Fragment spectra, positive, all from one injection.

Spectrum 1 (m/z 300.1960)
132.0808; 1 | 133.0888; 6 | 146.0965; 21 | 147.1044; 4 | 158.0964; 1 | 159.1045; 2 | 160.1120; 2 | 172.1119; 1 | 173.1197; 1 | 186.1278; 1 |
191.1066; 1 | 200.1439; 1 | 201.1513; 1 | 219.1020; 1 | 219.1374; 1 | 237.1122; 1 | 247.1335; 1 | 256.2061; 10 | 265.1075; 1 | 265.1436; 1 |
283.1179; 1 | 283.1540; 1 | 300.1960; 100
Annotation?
The ion is C19H26NO2+. Eluted at 338 s.
Assigned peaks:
  300.1960: C19H26NO2+ (precursor)
  256.2061: C18H26N+ loss of CO2
  200.1439: C14H18N+
  186.1278: C13H16N+
  172.1119: C12H14N+
  160.1120: C11H14N+
  158.0964: C11H12N+
  147.1044: C10H13N+•
  146.0965: C10H12N+

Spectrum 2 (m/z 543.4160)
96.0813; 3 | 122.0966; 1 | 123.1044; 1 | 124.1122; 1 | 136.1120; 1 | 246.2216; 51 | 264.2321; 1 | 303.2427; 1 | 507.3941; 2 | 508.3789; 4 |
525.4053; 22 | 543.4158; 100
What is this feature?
The ion is C33H55N2O4+. Eluted at 343 s.
Assigned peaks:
  543.4158: C33H55N2O4+ (precursor)
  525.4053: C33H53N2O3+ loss of H2O
  508.3789: C33H50NO3+ loss of H2O + NH3
  246.2216: C17H28N+
  96.0813: C6H10N+

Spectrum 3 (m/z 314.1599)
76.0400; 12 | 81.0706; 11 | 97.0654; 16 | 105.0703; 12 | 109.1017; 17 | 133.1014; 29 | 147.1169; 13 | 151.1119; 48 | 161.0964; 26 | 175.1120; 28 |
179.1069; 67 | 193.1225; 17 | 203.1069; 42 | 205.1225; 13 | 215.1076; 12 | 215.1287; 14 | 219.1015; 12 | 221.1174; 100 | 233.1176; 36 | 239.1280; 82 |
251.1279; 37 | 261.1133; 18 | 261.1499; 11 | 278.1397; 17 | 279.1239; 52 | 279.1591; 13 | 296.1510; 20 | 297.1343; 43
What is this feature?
The ion is C15H24NO6+. Eluted at 346 s.
Assigned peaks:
  297.1343: C15H21O6+ loss of NH3
  296.1510: C15H22NO5+ loss of H2O
  279.1239: C15H19O5+ loss of H2O + NH3
  278.1397: C15H20NO4+ loss of 2 H2O
  261.1133: C15H17O4+ loss of 2 H2O + NH3
  251.1279: C14H19O4+ loss of CH5NO2
  239.1280: C13H19O4+ loss of C2H5NO2
  233.1176: C14H17O3+ loss of CH7NO3
  221.1174: C13H17O3+ loss of C2H7NO3
  219.1015: C13H15O3+ loss of C2H9NO3
  215.1287: C11H19O4+ loss of C4H5NO2
  215.1076: C14H15O2+ loss of CH9NO4
  205.1225: C13H17O2+
  203.1069: C13H15O2+
  193.1225: C12H17O2+
  179.1069: C11H15O2+
  175.1120: C12H15O+
  161.0964: C11H13O+
  151.1119: C10H15O+
  147.1169: C11H15+
  109.1017: C8H13+
  105.0703: C8H9+
  97.0654: C6H9O+
  81.0706: C6H9+
  76.0400: C2H6NO2+

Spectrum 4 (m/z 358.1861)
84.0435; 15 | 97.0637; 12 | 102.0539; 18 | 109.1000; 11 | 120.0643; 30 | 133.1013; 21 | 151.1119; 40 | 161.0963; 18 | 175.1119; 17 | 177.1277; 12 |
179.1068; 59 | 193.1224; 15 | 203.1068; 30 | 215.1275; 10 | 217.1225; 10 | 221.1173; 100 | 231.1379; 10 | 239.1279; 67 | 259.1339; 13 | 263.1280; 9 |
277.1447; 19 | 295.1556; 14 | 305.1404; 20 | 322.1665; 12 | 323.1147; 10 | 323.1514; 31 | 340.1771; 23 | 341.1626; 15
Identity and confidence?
The ion is C17H28NO7+. Eluted at 348 s.
Assigned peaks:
  340.1771: C17H26NO6+ loss of H2O
  322.1665: C17H24NO5+ loss of 2 H2O
  305.1404: C17H21O5+ loss of 2 H2O + NH3
  295.1556: C16H23O5+ loss of CH5NO2
  277.1447: C16H21O4+ loss of CH7NO3
  263.1280: C15H19O4+ loss of C2H9NO3
  259.1339: C16H19O3+ loss of CH9NO4
  239.1279: C13H19O4+
  231.1379: C15H19O2+
  221.1173: C13H17O3+
  217.1225: C14H17O2+
  193.1224: C12H17O2+
  179.1068: C11H15O2+
  177.1277: C12H17O+
  175.1119: C12H15O+
  161.0963: C11H13O+
  151.1119: C10H15O+

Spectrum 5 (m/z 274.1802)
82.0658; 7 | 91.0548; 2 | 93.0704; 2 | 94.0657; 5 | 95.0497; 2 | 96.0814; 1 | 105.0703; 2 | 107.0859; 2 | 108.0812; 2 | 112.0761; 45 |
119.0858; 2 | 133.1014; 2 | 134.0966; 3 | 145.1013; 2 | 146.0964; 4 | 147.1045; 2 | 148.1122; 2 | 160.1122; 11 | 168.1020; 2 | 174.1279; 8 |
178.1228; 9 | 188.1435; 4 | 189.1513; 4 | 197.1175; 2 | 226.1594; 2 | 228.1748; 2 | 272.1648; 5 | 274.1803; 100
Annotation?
The ion is C17H24NO2+. Eluted at 351 s.
Assigned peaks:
  274.1803: C17H24NO2+ (precursor)
  228.1748: C16H22N+ loss of CH2O2
  188.1435: C13H18N+ loss of C4H6O2
  178.1228: C11H16NO+ loss of C6H8O
  174.1279: C12H16N+
  168.1020: C9H14NO2+
  160.1122: C11H14N+
  148.1122: C10H14N+
  146.0964: C10H12N+
  134.0966: C9H12N+
  119.0858: C9H11+
  112.0761: C6H10NO+
  94.0657: C6H8N+
  93.0704: C7H9+
  82.0658: C5H8N+

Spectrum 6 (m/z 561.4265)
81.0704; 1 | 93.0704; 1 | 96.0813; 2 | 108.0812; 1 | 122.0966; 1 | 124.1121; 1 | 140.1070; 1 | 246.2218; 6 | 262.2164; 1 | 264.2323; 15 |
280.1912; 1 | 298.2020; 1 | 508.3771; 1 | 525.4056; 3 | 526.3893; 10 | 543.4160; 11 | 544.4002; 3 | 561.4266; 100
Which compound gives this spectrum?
The ion is C33H57N2O5+. Eluted at 359 s.
Assigned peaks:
  561.4266: C33H57N2O5+ (precursor)
  544.4002: C33H54NO5+ loss of NH3
  543.4160: C33H55N2O4+ loss of H2O
  526.3893: C33H52NO4+ loss of H2O + NH3
  525.4056: C33H53N2O3+ loss of 2 H2O
  298.2020: C16H28NO4+
  280.1912: C16H26NO3+
  264.2323: C17H30NO+
  246.2218: C17H28N+
  140.1070: C8H14NO+
  122.0966: C8H12N+
  108.0812: C7H10N+
  96.0813: C6H10N+

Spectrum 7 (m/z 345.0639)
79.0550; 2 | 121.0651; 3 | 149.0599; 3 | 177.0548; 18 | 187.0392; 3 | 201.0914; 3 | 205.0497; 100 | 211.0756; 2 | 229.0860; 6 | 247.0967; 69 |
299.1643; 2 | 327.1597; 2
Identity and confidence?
Likely formula C14H16O8S ([M+H]+, ion C14H17O8S+). Eluted at 365 s.
Assigned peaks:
  247.0967: C14H15O4+ loss of H2O4S
  205.0497: C11H9O4+
  177.0548: C10H9O3+

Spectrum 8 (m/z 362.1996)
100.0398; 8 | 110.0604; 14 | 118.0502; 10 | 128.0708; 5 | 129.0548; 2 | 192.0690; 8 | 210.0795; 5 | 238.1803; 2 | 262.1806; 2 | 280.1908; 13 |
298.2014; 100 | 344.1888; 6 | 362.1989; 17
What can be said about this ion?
C17H32NO5S+ fits the precursor and fragments; [M+H]+ of C17H31NO5S. Structure not assigned. Eluted at 370 s.
Assigned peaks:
  362.1989: C17H32NO5S+ (precursor)
  298.2014: C16H28NO4+ loss of CH4OS
  280.1908: C16H26NO3+ loss of CH6O2S
  210.0795: C7H16NO4S+
  192.0690: C7H14NO3S+
  128.0708: C6H10NO2+
  118.0502: C4H8NO3+
  110.0604: C6H8NO+
  100.0398: C4H6NO2+

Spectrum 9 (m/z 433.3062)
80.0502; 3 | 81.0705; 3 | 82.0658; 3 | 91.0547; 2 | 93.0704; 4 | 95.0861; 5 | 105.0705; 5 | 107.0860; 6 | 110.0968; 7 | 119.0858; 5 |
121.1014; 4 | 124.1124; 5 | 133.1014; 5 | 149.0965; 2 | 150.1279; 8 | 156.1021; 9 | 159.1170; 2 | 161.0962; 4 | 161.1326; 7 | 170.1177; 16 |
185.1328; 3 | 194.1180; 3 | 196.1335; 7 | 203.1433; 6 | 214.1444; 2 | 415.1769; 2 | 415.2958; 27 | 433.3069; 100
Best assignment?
The ion is C25H41N2O4+. Eluted at 376 s.
Assigned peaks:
  433.3069: C25H41N2O4+ (precursor)
  415.2958: C25H39N2O3+ loss of H2O
  214.1444: C11H20NO3+
  203.1433: C14H19O+
  196.1335: C11H18NO2+
  194.1180: C11H16NO2+
  185.1328: C14H17+
  170.1177: C9H16NO2+
  161.1326: C12H17+
  161.0962: C11H13O+
  159.1170: C12H15+
  156.1021: C8H14NO2+
  150.1279: C10H16N+
  149.0965: C10H13O+
  124.1124: C8H14N+
  121.1014: C9H13+
  119.0858: C9H11+
  110.0968: C7H12N+
  107.0860: C8H11+
  105.0705: C8H9+
  95.0861: C7H11+
  93.0704: C7H9+
  91.0547: C7H7+
  82.0658: C5H8N+
  81.0705: C6H9+
  80.0502: C5H6N+

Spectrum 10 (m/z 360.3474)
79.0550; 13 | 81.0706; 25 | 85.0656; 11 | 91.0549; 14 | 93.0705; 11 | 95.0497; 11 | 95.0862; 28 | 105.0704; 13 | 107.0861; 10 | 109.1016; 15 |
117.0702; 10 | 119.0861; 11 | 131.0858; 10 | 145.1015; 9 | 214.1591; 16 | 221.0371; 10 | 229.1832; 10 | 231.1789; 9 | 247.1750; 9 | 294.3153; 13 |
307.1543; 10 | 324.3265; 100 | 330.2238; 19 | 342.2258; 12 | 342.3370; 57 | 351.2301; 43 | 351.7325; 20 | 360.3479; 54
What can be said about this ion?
Likely formula C21H45NO3 ([M+H]+, ion C21H46NO3+). Eluted at 387 s.
Assigned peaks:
  360.3479: C21H46NO3+ (precursor)
  342.3370: C21H44NO2+ loss of H2O
  324.3265: C21H42NO+ loss of 2 H2O
  119.0861: C9H11+
  109.1016: C8H13+
  107.0861: C8H11+
  105.0704: C8H9+
  95.0862: C7H11+
  95.0497: C6H7O+
  93.0705: C7H9+
  91.0549: C7H7+
  85.0656: C5H9O+
  81.0706: C6H9+
  79.0550: C6H7+

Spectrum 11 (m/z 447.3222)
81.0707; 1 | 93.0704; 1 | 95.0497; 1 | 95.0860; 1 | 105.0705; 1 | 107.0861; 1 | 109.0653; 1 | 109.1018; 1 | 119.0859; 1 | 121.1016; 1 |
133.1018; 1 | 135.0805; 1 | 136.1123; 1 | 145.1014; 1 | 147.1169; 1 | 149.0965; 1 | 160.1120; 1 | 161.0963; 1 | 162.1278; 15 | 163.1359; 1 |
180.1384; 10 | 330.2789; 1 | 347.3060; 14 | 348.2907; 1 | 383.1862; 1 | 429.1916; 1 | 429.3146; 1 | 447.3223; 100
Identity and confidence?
Tentative composition C26H43N2O4+. Eluted at 391 s.
Assigned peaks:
  447.3223: C26H43N2O4+ (precursor)
  348.2907: C22H38NO2+ loss of C4H5NO2
  347.3060: C22H39N2O+
  180.1384: C11H18NO+
  162.1278: C11H16N+
  136.1123: C9H14N+
  121.1016: C9H13+
  119.0859: C9H11+
  109.1018: C8H13+
  109.0653: C7H9O+
  107.0861: C8H11+
  105.0705: C8H9+
  95.0860: C7H11+
  93.0704: C7H9+
  81.0707: C6H9+

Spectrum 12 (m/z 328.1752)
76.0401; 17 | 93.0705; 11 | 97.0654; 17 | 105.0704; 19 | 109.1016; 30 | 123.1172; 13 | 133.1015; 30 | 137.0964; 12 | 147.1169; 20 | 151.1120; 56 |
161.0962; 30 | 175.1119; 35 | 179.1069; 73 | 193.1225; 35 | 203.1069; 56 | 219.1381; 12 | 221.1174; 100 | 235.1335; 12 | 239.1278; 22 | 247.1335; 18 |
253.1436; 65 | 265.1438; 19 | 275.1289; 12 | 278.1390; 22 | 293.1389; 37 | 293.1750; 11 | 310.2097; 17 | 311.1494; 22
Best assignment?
The ion is C16H26NO6+. Eluted at 395 s.
Assigned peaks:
  311.1494: C16H23O6+ loss of NH3
  293.1389: C16H21O5+ loss of H2O + NH3
  278.1390: C15H20NO4+ loss of CH6O2
  275.1289: C16H19O4+ loss of 2 H2O + NH3
  265.1438: C15H21O4+ loss of CH5NO2
  253.1436: C14H21O4+ loss of C2H5NO2
  247.1335: C15H19O3+ loss of CH7NO3
  239.1278: C13H19O4+ loss of C3H7NO2
  235.1335: C14H19O3+ loss of C2H7NO3
  221.1174: C13H17O3+
  219.1381: C14H19O2+
  203.1069: C13H15O2+
  193.1225: C12H17O2+
  179.1069: C11H15O2+
  175.1119: C12H15O+
  161.0962: C11H13O+
  151.1120: C10H15O+
  147.1169: C11H15+
  137.0964: C9H13O+
  123.1172: C9H15+
  109.1016: C8H13+
  105.0704: C8H9+
  97.0654: C6H9O+
  93.0705: C7H9+

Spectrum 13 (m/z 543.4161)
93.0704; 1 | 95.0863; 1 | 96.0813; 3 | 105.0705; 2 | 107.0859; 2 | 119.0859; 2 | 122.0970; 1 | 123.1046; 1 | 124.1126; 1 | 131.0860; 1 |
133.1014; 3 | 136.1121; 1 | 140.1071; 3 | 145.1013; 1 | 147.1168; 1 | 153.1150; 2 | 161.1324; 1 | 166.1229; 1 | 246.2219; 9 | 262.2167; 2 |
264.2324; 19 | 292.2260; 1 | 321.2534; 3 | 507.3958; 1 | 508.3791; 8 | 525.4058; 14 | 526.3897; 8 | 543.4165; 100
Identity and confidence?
The ion is C33H55N2O4+. Eluted at 401 s.
Assigned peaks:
  543.4165: C33H55N2O4+ (precursor)
  526.3897: C33H52NO4+ loss of NH3
  525.4058: C33H53N2O3+ loss of H2O
  508.3791: C33H50NO3+ loss of H2O + NH3
  507.3958: C33H51N2O2+ loss of 2 H2O
  264.2324: C17H30NO+
  262.2167: C17H28NO+
  246.2219: C17H28N+
  166.1229: C10H16NO+
  161.1324: C12H17+
  147.1168: C11H15+
  140.1071: C8H14NO+
  136.1121: C9H14N+
  131.0860: C10H11+
  124.1126: C8H14N+
  122.0970: C8H12N+
  119.0859: C9H11+
  107.0859: C8H11+
  105.0705: C8H9+
  96.0813: C6H10N+
  95.0863: C7H11+
  93.0704: C7H9+

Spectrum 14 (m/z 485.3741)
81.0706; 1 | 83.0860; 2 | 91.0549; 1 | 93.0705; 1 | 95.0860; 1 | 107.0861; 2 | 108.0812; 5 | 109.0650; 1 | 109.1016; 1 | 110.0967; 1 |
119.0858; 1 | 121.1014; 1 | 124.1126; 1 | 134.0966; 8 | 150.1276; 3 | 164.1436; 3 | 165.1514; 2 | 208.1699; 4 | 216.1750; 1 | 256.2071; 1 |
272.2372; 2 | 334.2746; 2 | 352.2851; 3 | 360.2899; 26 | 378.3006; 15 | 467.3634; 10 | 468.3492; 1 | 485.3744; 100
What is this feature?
Likely formula C30H48N2O3 ([M+H]+, ion C30H49N2O3+). Eluted at 405 s.
Assigned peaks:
  485.3744: C30H49N2O3+ (precursor)
  468.3492: C30H46NO3+ loss of NH3
  467.3634: C30H47N2O2+ loss of H2O
  378.3006: C23H40NO3+
  360.2899: C23H38NO2+
  352.2851: C21H38NO3+
  334.2746: C21H36NO2+
  256.2071: C18H26N+
  216.1750: C15H22N+
  208.1699: C13H22NO+
  164.1436: C11H18N+
  150.1276: C10H16N+
  134.0966: C9H12N+
  119.0858: C9H11+
  110.0967: C7H12N+
  109.1016: C8H13+
  108.0812: C7H10N+
  107.0861: C8H11+
  95.0860: C7H11+
  93.0705: C7H9+
  83.0860: C6H11+

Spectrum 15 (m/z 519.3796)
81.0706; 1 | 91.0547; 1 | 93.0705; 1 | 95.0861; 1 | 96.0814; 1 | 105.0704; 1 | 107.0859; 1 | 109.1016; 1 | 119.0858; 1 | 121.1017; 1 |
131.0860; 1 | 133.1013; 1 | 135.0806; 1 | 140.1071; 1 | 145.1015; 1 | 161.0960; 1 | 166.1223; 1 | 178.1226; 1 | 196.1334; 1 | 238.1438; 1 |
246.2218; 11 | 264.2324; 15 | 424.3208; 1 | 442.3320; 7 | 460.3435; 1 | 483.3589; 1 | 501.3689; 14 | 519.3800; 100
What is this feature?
The ion is C30H51N2O5+. Eluted at 414 s.
Assigned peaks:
  519.3800: C30H51N2O5+ (precursor)
  501.3689: C30H49N2O4+ loss of H2O
  483.3589: C30H47N2O3+ loss of 2 H2O
  460.3435: C28H46NO4+ loss of C2H5NO
  442.3320: C28H44NO3+ loss of C2H7NO2
  264.2324: C17H30NO+
  246.2218: C17H28N+
  238.1438: C13H20NO3+
  196.1334: C11H18NO2+
  178.1226: C11H16NO+
  166.1223: C10H16NO+
  161.0960: C11H13O+
  140.1071: C8H14NO+
  135.0806: C9H11O+
  131.0860: C10H11+
  121.1017: C9H13+
  119.0858: C9H11+
  107.0859: C8H11+
  105.0704: C8H9+
  96.0814: C6H10N+
  95.0861: C7H11+
  93.0705: C7H9+
  91.0547: C7H7+
  81.0706: C6H9+

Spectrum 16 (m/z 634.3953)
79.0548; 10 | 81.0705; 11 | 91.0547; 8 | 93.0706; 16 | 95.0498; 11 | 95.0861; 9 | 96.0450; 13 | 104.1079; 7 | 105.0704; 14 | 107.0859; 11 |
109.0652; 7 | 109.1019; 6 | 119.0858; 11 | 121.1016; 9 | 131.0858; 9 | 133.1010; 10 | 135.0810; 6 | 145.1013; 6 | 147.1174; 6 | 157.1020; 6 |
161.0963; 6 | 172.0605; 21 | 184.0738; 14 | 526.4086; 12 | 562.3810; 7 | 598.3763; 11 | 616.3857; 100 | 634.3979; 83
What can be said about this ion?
The ion is C35H56NO9+. Eluted at 429 s.
Assigned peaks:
  634.3979: C35H56NO9+ (precursor)
  616.3857: C35H54NO8+ loss of H2O
  598.3763: C35H52NO7+ loss of 2 H2O
  184.0738: C9H12O4+•
  172.0605: C7H10NO4+
  161.0963: C11H13O+
  157.1020: C12H13+
  147.1174: C11H15+
  135.0810: C9H11O+
  131.0858: C10H11+
  121.1016: C9H13+
  119.0858: C9H11+
  109.1019: C8H13+
  109.0652: C7H9O+
  107.0859: C8H11+
  105.0704: C8H9+
  104.1079: C5H14NO+
  96.0450: C5H6NO+
  95.0861: C7H11+
  95.0498: C6H7O+
  93.0706: C7H9+
  91.0547: C7H7+
  81.0705: C6H9+
  79.0548: C6H7+

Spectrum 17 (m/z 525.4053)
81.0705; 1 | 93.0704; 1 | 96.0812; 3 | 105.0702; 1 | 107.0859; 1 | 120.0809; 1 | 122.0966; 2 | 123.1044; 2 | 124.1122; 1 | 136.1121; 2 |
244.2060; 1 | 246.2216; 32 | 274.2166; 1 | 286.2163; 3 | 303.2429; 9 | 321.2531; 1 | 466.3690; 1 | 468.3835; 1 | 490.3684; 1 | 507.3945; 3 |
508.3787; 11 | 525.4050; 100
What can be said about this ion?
The ion is C33H53N2O3+. Eluted at 438 s.
Assigned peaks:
  525.4050: C33H53N2O3+ (precursor)
  508.3787: C33H50NO3+ loss of NH3
  246.2216: C17H28N+
  244.2060: C17H26N+
  136.1121: C9H14N+
  122.0966: C8H12N+
  96.0812: C6H10N+

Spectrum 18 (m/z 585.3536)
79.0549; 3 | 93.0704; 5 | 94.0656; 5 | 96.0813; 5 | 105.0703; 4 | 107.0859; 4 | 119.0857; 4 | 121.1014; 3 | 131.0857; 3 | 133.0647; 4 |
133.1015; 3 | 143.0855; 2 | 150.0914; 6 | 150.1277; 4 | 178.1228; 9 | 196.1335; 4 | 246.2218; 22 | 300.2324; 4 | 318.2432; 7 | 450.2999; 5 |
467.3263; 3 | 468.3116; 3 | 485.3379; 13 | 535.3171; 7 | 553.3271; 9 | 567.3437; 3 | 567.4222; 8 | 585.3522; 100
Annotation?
The ion is C33H49N2O7+. Eluted at 442 s.
Assigned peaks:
  585.3522: C33H49N2O7+ (precursor)
  567.3437: C33H47N2O6+ loss of H2O
  535.3171: C32H43N2O5+ loss of CH6O2
  485.3379: C29H45N2O4+
  468.3116: C29H42NO4+
  467.3263: C26H45NO6+•
  450.2999: C26H42O6+•
  318.2432: C20H32NO2+
  300.2324: C20H30NO+
  246.2218: C17H28N+
  196.1335: C11H18NO2+
  178.1228: C11H16NO+
  150.1277: C10H16N+
  150.0914: C9H12NO+
  143.0855: C11H11+
  133.0647: C9H9O+
  131.0857: C10H11+
  121.1014: C9H13+
  119.0857: C9H11+
  107.0859: C8H11+
  105.0703: C8H9+
  96.0813: C6H10N+
  94.0656: C6H8N+
  93.0704: C7H9+
  79.0549: C6H7+

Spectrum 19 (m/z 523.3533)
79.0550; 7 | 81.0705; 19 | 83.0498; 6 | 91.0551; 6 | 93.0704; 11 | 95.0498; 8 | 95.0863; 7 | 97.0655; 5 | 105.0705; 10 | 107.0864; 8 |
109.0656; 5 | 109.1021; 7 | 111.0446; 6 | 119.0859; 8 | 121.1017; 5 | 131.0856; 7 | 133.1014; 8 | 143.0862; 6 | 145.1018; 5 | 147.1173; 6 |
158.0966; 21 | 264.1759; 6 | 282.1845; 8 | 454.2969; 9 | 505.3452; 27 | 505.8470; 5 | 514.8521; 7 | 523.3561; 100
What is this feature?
The ion is C32H47N2O4+. Eluted at 453 s.
Assigned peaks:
  523.3561: C32H47N2O4+ (precursor)
  505.3452: C32H45N2O3+ loss of H2O
  454.2969: C28H40NO4+ loss of C4H7N
  282.1845: C16H26O4+•
  264.1759: C19H22N+
  158.0966: C11H12N+
  147.1173: C11H15+
  143.0862: C11H11+
  131.0856: C10H11+
  121.1017: C9H13+
  119.0859: C9H11+
  111.0446: C6H7O2+
  109.1021: C8H13+
  109.0656: C7H9O+
  107.0864: C8H11+
  105.0705: C8H9+
  97.0655: C6H9O+
  95.0863: C7H11+
  95.0498: C6H7O+
  93.0704: C7H9+
  91.0551: C7H7+
  83.0498: C5H7O+
  81.0705: C6H9+
  79.0550: C6H7+

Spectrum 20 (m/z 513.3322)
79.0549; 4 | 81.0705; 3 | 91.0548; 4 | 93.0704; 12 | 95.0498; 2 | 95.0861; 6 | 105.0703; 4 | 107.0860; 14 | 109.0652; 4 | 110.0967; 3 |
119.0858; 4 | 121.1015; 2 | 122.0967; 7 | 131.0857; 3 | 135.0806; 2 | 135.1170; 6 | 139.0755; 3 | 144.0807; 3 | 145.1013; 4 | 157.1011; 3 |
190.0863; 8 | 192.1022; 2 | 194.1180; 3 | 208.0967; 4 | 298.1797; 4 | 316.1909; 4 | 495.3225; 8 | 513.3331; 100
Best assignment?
The ion is C30H45N2O5+. Eluted at 461 s.
Assigned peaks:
  513.3331: C30H45N2O5+ (precursor)
  495.3225: C30H43N2O4+ loss of H2O
  316.1909: C19H26NO3+
  208.0967: C11H14NO3+
  194.1180: C11H16NO2+
  192.1022: C11H14NO2+
  190.0863: C11H12NO2+
  157.1011: C12H13+
  144.0807: C10H10N+
  139.0755: C8H11O2+
  135.1170: C10H15+
  135.0806: C9H11O+
  131.0857: C10H11+
  122.0967: C8H12N+
  121.1015: C9H13+
  119.0858: C9H11+
  110.0967: C7H12N+
  109.0652: C7H9O+
  107.0860: C8H11+
  105.0703: C8H9+
  95.0861: C7H11+
  95.0498: C6H7O+
  93.0704: C7H9+
  91.0548: C7H7+
  81.0705: C6H9+
  79.0549: C6H7+

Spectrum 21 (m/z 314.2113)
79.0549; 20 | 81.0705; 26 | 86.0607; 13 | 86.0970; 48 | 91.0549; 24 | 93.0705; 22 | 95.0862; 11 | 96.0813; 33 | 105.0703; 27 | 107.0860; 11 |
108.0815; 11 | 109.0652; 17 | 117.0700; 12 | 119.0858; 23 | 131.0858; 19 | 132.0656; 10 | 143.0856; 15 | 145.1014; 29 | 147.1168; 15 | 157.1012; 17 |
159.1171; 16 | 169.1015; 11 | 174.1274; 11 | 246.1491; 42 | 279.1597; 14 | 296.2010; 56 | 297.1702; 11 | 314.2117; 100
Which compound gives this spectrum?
The ion is C20H28NO2+. Eluted at 462 s.
Assigned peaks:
  314.2117: C20H28NO2+ (precursor)
  296.2010: C20H26NO+ loss of H2O
  246.1491: C15H20NO2+ loss of C5H8
  174.1274: C12H16N+
  169.1015: C13H13+
  159.1171: C12H15+
  157.1012: C12H13+
  147.1168: C11H15+
  143.0856: C11H11+
  131.0858: C10H11+
  119.0858: C9H11+
  117.0700: C9H9+
  109.0652: C7H9O+
  108.0815: C7H10N+
  107.0860: C8H11+
  105.0703: C8H9+
  96.0813: C6H10N+
  95.0862: C7H11+
  93.0705: C7H9+
  91.0549: C7H7+
  86.0970: C5H12N+
  86.0607: C4H8NO+
  81.0705: C6H9+
  79.0549: C6H7+

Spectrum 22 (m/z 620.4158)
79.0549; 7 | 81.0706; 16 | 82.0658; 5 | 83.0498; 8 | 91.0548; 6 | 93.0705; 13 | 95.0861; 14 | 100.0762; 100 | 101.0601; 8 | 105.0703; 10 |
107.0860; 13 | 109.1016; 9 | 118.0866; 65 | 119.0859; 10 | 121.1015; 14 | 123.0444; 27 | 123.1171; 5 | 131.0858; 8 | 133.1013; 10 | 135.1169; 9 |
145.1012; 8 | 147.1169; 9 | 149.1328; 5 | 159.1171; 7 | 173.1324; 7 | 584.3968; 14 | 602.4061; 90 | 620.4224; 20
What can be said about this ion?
The ion is C35H58NO8+. Eluted at 462 s.
Assigned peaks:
  620.4224: C35H58NO8+ (precursor)
  602.4061: C35H56NO7+ loss of H2O
  584.3968: C35H54NO6+ loss of 2 H2O
  173.1324: C13H17+
  159.1171: C12H15+
  149.1328: C11H17+
  147.1169: C11H15+
  135.1169: C10H15+
  131.0858: C10H11+
  123.1171: C9H15+
  123.0444: C7H7O2+
  121.1015: C9H13+
  119.0859: C9H11+
  118.0866: C5H12NO2+
  109.1016: C8H13+
  107.0860: C8H11+
  105.0703: C8H9+
  101.0601: C5H9O2+
  100.0762: C5H10NO+
  95.0861: C7H11+
  93.0705: C7H9+
  91.0548: C7H7+
  83.0498: C5H7O+
  82.0658: C5H8N+
  81.0706: C6H9+
  79.0549: C6H7+

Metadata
Source given for the study: environmental samples
Instrument: Q Exactive
Preparation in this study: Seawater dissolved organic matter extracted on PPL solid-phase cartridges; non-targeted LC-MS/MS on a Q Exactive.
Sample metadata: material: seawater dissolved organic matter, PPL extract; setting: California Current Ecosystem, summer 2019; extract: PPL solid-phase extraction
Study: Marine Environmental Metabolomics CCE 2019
